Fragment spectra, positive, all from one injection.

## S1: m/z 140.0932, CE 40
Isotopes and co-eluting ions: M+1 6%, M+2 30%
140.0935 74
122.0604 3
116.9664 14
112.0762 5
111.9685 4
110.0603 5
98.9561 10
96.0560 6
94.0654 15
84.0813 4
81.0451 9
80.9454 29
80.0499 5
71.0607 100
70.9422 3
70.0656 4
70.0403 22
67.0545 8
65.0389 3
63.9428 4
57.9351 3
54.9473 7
Main product ions: 81.0451 C4H5N2+, 71.0607 C3H7N2+. Ion C5H10N5+, likely [M+H]+ of C5H9N5; structure open. RT 0.1 min.

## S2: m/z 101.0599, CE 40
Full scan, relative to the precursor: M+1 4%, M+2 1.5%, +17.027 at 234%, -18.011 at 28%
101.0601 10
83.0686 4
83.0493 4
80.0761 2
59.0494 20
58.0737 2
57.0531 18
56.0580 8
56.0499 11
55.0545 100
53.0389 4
Assigned ions: 59.0494 C3H7O+, 55.0545 C4H7+, 53.0389 C4H5+. Ion C5H9O2+, likely [M+H]+ of C5H8O2; structure open. RT 0.2 min.
Possible structures for C5H8O2 [M+H]+ (probability): 5-valerolactone, O=C1CCCCO1: 22%; Gamma-Valerolactone, CC1CCC(=O)O1: 5%; none of these: 73%

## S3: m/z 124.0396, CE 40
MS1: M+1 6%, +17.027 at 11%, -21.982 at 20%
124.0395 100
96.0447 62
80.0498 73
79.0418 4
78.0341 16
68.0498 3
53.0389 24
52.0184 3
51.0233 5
Losses: CO (carbon monoxide) to 96.0447, CO2 (carbon dioxide) to 80.0498. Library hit: nicotinic acid; C6H5NO2; [M+H]+; O=C(O)c1cccnc1. The spectrum does not separate it from Isonicotinic acid (O=C(O)c1ccncc1). (Organoheterocyclic compounds / Pyridines and derivatives). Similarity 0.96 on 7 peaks. RT 0.2 min.

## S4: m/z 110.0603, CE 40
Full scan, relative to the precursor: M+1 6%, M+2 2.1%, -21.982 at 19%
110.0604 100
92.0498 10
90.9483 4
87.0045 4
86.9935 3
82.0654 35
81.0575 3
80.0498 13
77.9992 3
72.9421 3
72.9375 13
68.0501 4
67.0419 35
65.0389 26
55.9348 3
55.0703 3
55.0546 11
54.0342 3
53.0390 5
Assigned ions: 82.0654 C5H8N+, 80.0498 C5H6N+, 65.0389 C5H5+. Ion formula probably C6H8NO+. RT 0.1 min.

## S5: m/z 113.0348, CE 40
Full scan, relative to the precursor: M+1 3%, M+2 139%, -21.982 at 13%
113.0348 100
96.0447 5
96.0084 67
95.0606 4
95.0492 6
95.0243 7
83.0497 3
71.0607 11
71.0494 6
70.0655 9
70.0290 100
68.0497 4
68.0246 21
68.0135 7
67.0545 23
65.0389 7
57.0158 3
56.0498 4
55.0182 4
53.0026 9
Main product ions: 96.0084 C4H2NO2+, 95.0243 C4H3N2O+, 70.0290 C3H4NO+, 68.0135 C3H2NO+, 55.0182 C3H3O+, 53.0026 C3HO+. Ion C4H5N2O2+, likely [M+H]+ of C4H4N2O2; structure open. Likely class: Diazines. RT 0.1 min.
Possible structures for C4H4N2O2 [M+H]+ (probability): Uracil, O=c1cc[nH]c(=O)[nH]1: 19%; 4-iminooxazin-3-one, N=c1cco[nH]c1=O: 10%; none of these: 71%

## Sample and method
Sample origin: Homo sapiens
Mass spectrometer: Thermo Fusion Tribrid Orbitrap
Study design: Untargeted metabolomics of human feces was used to find candidate activators of the aryl hydrocarbon receptor produced by gut microbiota. Feces came from people at risk for cardiovascular disease in a crossover feeding trial with defined diets.
Run details: extract: 80% methanol with 0.1% formic acid; material: feces; chromatography: Reversed phase; BEH C18 column (2.1 × 100 mm, 1.7 µm particle size; ); treatment: defined diet
Title: Global profiling for human feces
